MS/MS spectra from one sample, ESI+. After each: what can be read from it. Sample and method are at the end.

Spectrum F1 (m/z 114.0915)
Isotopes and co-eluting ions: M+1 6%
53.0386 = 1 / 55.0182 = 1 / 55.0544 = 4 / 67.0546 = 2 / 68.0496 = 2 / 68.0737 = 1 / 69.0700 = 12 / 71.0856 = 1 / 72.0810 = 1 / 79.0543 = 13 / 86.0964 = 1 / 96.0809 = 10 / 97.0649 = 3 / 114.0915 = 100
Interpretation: Peaks explained: 96.0809 C6H10N+, 79.0543 C6H7+, 69.0700 C5H9+. Composition C6H12NO+; not identified further. Estimated probability 1.00. tR 1.3 min. Collision energy 57.

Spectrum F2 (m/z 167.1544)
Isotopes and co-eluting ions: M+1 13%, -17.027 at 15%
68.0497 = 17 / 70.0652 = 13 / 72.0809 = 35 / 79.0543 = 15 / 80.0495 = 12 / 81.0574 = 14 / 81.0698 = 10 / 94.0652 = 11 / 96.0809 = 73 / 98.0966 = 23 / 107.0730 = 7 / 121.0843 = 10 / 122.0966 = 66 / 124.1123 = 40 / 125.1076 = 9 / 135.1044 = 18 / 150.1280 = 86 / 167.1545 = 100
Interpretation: Fragment formulas: 150.1280 C10H16N+, 124.1123 C8H14N+, 122.0966 C8H12N+, 98.0966 C6H12N+, 96.0809 C6H10N+, 72.0809 C4H10N+. Composition C10H19N2+; not identified further. Class: Organonitrogen compounds. Estimated probability 0.99. tR 1.6 min. Collision energy 57.

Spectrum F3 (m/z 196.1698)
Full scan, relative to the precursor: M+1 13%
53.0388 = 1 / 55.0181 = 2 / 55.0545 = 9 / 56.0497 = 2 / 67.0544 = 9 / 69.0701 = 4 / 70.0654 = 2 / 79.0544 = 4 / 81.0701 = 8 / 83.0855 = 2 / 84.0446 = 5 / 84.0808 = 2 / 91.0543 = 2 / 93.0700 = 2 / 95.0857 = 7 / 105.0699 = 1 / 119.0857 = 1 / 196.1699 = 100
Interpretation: Assigned ions: 67.0544 C5H7+, 55.0545 C4H7+. C12H22NO+; most likely C12H21NO as [M+H]+. No structure assigned. Estimated probability 0.74. tR 1.4 min. Collision energy 57.
Structure candidates for C12H21NO [M+H]+, most likely first: 5-[(E)-oct-1-enyl]pyrrolidin-2-one, CCCCCCC=CC1CCC(=O)N1 0.16; something else 0.84

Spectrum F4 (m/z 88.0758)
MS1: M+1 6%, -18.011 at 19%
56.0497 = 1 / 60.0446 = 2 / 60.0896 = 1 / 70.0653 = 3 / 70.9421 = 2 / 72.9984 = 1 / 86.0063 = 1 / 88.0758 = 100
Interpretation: C4H10NO+; most likely C4H9NO as [M+H]+. No structure assigned. Estimated probability 0.97. tR 1.3 min. Collision energy 57.
Structure candidates for C4H9NO [M+H]+, most likely first: butanal oxime, CCCC=NO 0.17; Butyramide, CCCC(N)=O 0.05; N-butan-2-ylidenehydroxylamine, CCC(C)=NO 0.04; something else 0.74

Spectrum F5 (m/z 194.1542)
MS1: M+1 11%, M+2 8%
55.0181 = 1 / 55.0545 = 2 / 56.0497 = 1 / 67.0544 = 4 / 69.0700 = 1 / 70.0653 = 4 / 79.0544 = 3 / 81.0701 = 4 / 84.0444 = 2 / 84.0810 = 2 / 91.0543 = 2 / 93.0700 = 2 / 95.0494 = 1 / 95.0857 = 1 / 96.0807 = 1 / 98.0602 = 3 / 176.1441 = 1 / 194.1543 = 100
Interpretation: Fragment formulas: 81.0701 C6H9+, 70.0653 C4H8N+, 67.0544 C5H7+. C12H20NO+; most likely C12H19NO as [M+H]+. No structure assigned. Estimated probability 0.86. tR 1.7 min. Collision energy 57.
Structure candidates for C12H19NO [M+H]+, most likely first: 1-azatricyclo[7.3.1.05,13]tridecan-2-one, O=C1CCC2CCCC3CCCN1C32 0.15; 4-methyl-9-azatricyclo[7.3.0.03,5]dodecan-8-one, CC1C2CCC(=O)N3CCCC3CC12 0.06; C=CCC1CCCC(=O)N2CCCC12 0.05; something else 0.74

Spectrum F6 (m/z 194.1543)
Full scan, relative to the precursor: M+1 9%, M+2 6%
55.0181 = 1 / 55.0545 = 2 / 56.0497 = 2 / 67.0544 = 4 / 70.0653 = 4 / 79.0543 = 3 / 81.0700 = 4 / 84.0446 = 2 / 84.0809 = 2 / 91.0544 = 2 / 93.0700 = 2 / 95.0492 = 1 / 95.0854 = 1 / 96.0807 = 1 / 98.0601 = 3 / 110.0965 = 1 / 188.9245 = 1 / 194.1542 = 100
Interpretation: Main product ions: 70.0653 C4H8N+, 67.0544 C5H7+. C12H20NO+; most likely C12H19NO as [M+H]+. No structure assigned. Estimated probability 0.86. tR 1.4 min. Collision energy 57.
Structure candidates for C12H19NO [M+H]+, most likely first: 1-azatricyclo[7.3.1.05,13]tridecan-2-one, O=C1CCC2CCCC3CCCN1C32 0.15; 4-methyl-9-azatricyclo[7.3.0.03,5]dodecan-8-one, CC1C2CCC(=O)N3CCCC3CC12 0.06; C=CCC1CCCC(=O)N2CCCC12 0.05; something else 0.74

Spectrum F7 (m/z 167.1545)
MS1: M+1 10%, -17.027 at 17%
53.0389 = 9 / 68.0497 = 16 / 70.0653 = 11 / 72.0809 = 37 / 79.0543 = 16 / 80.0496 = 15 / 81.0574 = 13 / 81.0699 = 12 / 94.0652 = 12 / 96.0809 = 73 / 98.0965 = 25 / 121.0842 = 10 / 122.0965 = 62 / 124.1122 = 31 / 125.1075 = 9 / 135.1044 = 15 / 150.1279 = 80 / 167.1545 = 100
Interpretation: Composition C10H19N2+; not identified further. Class: Organonitrogen compounds. Estimated probability 0.99. tR 1.5 min. Collision energy 57.

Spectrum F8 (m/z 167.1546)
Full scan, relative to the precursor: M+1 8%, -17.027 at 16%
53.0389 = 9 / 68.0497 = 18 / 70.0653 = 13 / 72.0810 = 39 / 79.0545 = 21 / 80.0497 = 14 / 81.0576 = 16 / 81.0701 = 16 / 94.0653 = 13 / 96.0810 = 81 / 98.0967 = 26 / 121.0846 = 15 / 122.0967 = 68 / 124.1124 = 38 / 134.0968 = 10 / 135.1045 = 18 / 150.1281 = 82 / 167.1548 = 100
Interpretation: Composition C10H19N2+; not identified further. Class: Organonitrogen compounds. Estimated probability 0.99. tR 1.8 min. Collision energy 57.

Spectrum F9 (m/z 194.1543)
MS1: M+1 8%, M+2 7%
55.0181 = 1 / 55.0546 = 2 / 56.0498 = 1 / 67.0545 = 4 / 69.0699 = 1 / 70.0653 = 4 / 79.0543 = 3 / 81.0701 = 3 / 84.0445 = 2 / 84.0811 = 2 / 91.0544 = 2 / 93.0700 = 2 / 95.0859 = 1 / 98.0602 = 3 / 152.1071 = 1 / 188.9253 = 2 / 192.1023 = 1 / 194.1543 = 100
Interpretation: Fragment formulas: 70.0653 C4H8N+, 67.0545 C5H7+. C12H20NO+; most likely C12H19NO as [M+H]+. No structure assigned. Estimated probability 0.85. tR 1.3 min. Collision energy 57.
Structure candidates for C12H19NO [M+H]+, most likely first: 1-azatricyclo[7.3.1.05,13]tridecan-2-one, O=C1CCC2CCCC3CCCN1C32 0.15; 4-methyl-9-azatricyclo[7.3.0.03,5]dodecan-8-one, CC1C2CCC(=O)N3CCCC3CC12 0.06; C=CCC1CCCC(=O)N2CCCC12 0.05; something else 0.74

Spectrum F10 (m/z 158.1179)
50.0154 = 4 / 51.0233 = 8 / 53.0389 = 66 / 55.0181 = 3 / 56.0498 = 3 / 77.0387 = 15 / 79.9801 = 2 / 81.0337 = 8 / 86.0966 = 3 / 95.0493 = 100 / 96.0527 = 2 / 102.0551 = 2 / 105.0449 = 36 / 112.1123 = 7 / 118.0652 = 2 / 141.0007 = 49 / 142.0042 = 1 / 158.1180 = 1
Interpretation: Fragments: 95.0493 C6H7O+, 53.0389 C4H5+. Composition C8H16NO2+; not identified further. Estimated probability 0.98. tR 1.8 min. Collision energy 57.

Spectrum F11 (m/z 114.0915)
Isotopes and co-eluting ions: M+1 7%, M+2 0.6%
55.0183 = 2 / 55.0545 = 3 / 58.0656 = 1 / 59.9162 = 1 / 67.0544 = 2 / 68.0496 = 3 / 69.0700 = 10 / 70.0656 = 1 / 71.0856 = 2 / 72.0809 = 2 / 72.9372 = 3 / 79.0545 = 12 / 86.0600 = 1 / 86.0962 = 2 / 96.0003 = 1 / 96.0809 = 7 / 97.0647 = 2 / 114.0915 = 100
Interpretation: Composition C6H12NO+; not identified further. Estimated probability 1.00. tR 1.5 min. Collision energy 57.

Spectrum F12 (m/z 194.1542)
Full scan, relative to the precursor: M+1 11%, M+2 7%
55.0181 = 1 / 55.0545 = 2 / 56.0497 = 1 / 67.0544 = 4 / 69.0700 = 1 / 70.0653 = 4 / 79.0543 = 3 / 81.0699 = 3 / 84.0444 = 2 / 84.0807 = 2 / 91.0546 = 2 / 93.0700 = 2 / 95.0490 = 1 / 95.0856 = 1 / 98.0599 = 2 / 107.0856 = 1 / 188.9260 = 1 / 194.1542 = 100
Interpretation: C12H20NO+; most likely C12H19NO as [M+H]+. No structure assigned. Estimated probability 0.86. tR 1.5 min. Collision energy 57.
Structure candidates for C12H19NO [M+H]+, most likely first: 1-azatricyclo[7.3.1.05,13]tridecan-2-one, O=C1CCC2CCCC3CCCN1C32 0.15; 4-methyl-9-azatricyclo[7.3.0.03,5]dodecan-8-one, CC1C2CCC(=O)N3CCCC3CC12 0.06; C=CCC1CCCC(=O)N2CCCC12 0.05; something else 0.74

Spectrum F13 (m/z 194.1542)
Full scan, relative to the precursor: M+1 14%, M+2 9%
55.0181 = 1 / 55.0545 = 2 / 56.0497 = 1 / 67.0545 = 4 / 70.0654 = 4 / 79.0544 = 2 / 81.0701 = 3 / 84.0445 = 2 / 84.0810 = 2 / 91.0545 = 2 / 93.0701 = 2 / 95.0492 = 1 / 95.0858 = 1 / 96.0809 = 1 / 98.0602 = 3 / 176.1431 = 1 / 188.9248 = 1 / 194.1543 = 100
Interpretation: Main product ions: 70.0654 C4H8N+, 67.0545 C5H7+. C12H20NO+; most likely C12H19NO as [M+H]+. No structure assigned. Estimated probability 0.86. tR 1.5 min. Collision energy 57.
Structure candidates for C12H19NO [M+H]+, most likely first: 1-azatricyclo[7.3.1.05,13]tridecan-2-one, O=C1CCC2CCCC3CCCN1C32 0.15; 4-methyl-9-azatricyclo[7.3.0.03,5]dodecan-8-one, CC1C2CCC(=O)N3CCCC3CC12 0.06; C=CCC1CCCC(=O)N2CCCC12 0.05; something else 0.74

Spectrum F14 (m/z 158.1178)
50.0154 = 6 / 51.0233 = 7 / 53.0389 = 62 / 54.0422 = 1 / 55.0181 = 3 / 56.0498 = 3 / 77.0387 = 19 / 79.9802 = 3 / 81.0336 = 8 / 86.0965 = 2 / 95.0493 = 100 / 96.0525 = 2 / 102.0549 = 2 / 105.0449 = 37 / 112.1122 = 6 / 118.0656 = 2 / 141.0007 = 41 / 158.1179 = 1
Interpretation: Fragment formulas: 95.0493 C6H7O+, 77.0387 C6H5+, 53.0389 C4H5+. Composition C8H16NO2+; not identified further. Estimated probability 0.98. tR 1.7 min. Collision energy 57.

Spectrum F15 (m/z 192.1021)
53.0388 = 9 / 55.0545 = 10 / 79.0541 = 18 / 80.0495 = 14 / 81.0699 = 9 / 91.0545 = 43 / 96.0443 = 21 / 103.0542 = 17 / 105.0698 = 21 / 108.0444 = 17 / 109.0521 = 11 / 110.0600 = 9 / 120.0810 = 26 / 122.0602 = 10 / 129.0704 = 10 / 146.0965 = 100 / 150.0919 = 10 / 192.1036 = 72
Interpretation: Assigned ions: 146.0965 C10H12N+, 120.0810 C8H10N+, 105.0698 C8H9+, 91.0545 C7H7+. Composition C11H14NO2+; not identified further. Estimated probability 0.99. tR 1.4 min. Collision energy 57.

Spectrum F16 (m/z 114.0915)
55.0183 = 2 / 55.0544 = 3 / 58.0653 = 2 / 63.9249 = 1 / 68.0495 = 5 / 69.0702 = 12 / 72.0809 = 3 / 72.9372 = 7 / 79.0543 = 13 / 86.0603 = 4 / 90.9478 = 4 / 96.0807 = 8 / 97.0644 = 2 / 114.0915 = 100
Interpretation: Composition C6H12NO+; not identified further. Estimated probability 1.00. tR 1.5 min. Collision energy 57.

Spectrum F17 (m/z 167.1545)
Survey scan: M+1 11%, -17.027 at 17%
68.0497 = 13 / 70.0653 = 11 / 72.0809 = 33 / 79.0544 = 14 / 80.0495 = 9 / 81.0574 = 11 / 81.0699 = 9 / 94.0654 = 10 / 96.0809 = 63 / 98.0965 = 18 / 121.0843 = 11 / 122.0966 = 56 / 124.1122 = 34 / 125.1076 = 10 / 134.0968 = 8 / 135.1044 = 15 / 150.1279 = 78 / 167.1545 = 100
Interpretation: Fragments: 150.1279 C10H16N+, 124.1122 C8H14N+, 122.0966 C8H12N+, 98.0965 C6H12N+, 96.0809 C6H10N+, 72.0809 C4H10N+. Composition C10H19N2+; not identified further. Class: Organonitrogen compounds. Estimated probability 0.99. tR 1.4 min. Collision energy 57.

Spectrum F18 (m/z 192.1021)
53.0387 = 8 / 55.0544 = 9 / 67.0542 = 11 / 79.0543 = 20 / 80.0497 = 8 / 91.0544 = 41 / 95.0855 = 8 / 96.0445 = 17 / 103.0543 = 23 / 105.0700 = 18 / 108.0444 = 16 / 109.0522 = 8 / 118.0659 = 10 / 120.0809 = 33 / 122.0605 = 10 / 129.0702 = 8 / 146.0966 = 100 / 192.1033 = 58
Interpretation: Composition C11H14NO2+; not identified further. Estimated probability 0.99. tR 1.5 min. Collision energy 57.

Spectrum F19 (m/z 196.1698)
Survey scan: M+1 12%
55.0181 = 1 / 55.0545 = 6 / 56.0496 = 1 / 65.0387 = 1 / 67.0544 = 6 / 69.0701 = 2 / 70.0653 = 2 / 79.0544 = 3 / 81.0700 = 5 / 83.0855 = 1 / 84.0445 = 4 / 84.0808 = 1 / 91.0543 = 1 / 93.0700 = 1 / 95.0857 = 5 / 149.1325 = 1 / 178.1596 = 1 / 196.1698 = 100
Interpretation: Composition C12H22NO+; not identified further. Estimated probability 1.00. tR 1.6 min. Collision energy 57.

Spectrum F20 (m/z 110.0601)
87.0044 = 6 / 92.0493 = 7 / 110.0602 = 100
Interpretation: Composition C6H8NO+; not identified further. Estimated probability 0.99. tR 1.7 min. Collision energy 57.
Structure candidates for C6H7NO [M+H]+, most likely first: 2-aminophenol, Nc1ccccc1O 0.06; 3-pyridinemethanol, OCc1cccnc1 0.06; something else 0.88

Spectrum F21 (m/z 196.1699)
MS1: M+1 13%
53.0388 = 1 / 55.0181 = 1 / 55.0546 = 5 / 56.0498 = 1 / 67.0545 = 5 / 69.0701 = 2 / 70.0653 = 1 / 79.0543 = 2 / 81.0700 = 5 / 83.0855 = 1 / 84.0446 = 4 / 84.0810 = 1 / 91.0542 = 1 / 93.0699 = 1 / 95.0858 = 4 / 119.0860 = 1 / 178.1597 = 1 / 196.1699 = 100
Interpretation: C12H22NO+; most likely C12H21NO as [M+H]+. No structure assigned. Estimated probability 0.75. tR 1.6 min. Collision energy 57.
Structure candidates for C12H21NO [M+H]+, most likely first: 5-[(E)-oct-1-enyl]pyrrolidin-2-one, CCCCCCC=CC1CCC(=O)N1 0.16; something else 0.84

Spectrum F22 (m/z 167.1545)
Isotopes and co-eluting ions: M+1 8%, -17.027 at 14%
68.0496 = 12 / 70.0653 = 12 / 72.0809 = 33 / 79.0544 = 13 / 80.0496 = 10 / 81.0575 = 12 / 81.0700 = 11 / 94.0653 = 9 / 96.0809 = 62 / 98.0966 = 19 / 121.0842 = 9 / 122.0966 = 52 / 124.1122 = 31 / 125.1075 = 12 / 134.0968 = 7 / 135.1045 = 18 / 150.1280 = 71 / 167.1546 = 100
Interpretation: Composition C10H19N2+; not identified further. Class: Organonitrogen compounds. Estimated probability 0.99. tR 1.3 min. Collision energy 57.

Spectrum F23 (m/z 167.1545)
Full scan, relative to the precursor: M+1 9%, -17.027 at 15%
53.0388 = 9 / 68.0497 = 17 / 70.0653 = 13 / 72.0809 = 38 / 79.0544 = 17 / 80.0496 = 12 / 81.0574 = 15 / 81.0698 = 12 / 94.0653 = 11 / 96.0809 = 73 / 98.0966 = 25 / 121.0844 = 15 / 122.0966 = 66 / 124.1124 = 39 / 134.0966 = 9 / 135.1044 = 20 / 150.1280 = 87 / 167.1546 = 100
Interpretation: Composition C10H19N2+; not identified further. Class: Organonitrogen compounds. Estimated probability 0.99. tR 1.7 min. Collision energy 57.

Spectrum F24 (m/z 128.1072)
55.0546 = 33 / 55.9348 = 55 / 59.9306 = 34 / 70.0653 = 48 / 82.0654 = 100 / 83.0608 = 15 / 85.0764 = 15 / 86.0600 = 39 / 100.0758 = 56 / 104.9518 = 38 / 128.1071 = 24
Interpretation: Composition C7H14NO+; not identified further. Estimated probability 1.00. tR 1.4 min. Collision energy 57.

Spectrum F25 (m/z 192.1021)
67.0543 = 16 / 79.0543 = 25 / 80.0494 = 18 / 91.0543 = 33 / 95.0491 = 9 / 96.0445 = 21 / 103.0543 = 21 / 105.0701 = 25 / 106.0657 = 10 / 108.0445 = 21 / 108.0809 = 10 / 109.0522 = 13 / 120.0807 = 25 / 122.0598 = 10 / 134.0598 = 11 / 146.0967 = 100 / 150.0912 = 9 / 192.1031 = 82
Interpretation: Main product ions: 146.0967 C10H12N+, 105.0701 C8H9+, 91.0543 C7H7+. Composition C11H14NO2+; not identified further. Estimated probability 0.99. tR 1.3 min. Collision energy 57.

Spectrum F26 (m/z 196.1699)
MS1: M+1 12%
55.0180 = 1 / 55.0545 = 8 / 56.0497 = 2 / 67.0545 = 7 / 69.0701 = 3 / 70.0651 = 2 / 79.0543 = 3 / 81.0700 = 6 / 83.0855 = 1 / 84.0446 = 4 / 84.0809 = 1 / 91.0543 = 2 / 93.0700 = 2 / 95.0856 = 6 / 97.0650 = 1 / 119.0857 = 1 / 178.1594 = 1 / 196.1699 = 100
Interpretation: C12H22NO+; most likely C12H21NO as [M+H]+. No structure assigned. Estimated probability 0.74. tR 1.3 min. Collision energy 57.
Structure candidates for C12H21NO [M+H]+, most likely first: 5-[(E)-oct-1-enyl]pyrrolidin-2-one, CCCCCCC=CC1CCC(=O)N1 0.16; something else 0.84

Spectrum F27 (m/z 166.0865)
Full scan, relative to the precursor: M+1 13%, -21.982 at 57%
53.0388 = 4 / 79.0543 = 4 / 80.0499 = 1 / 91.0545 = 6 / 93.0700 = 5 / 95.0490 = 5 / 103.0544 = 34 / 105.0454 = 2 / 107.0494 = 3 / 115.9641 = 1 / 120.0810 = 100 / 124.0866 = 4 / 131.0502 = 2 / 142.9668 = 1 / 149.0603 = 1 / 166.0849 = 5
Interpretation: Phenylalanine, C9H11NO2, [M+H]+, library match (level 2). SMILES NC(Cc1ccccc1)C(=O)O. Compound class: Carboxylic acids and derivatives. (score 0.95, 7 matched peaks). tR 1.3 min. Collision energy 57.

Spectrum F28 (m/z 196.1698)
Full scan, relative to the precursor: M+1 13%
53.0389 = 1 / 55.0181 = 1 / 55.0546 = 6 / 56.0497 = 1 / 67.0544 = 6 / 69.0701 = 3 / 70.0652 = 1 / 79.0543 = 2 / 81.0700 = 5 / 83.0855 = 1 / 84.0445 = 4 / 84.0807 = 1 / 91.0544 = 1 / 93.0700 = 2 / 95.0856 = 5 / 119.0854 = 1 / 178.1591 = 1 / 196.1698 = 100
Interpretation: C12H22NO+; most likely C12H21NO as [M+H]+. No structure assigned. Estimated probability 0.75. tR 1.5 min. Collision energy 57.
Structure candidates for C12H21NO [M+H]+, most likely first: 5-[(E)-oct-1-enyl]pyrrolidin-2-one, CCCCCCC=CC1CCC(=O)N1 0.16; something else 0.84

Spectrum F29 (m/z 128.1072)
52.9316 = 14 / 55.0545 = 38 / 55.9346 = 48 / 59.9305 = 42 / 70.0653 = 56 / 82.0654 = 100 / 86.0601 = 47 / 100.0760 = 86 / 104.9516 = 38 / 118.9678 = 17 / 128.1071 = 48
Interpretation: Composition C7H14NO+; not identified further. Estimated probability 1.00. tR 1.3 min. Collision energy 57.

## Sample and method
Species named by the depositors: Eggerthella lenta
Mass spectrometer: Thermo Q Exactive HF hybrid Orbitrap
Run details: sample: HR_2243_TP3i_1; arg group: HR; strain: 2243; time: 44; chromatography: HILIC; ACQUITY UPLC BEH Amide (150 x 2.1mm,1.7um)
Project: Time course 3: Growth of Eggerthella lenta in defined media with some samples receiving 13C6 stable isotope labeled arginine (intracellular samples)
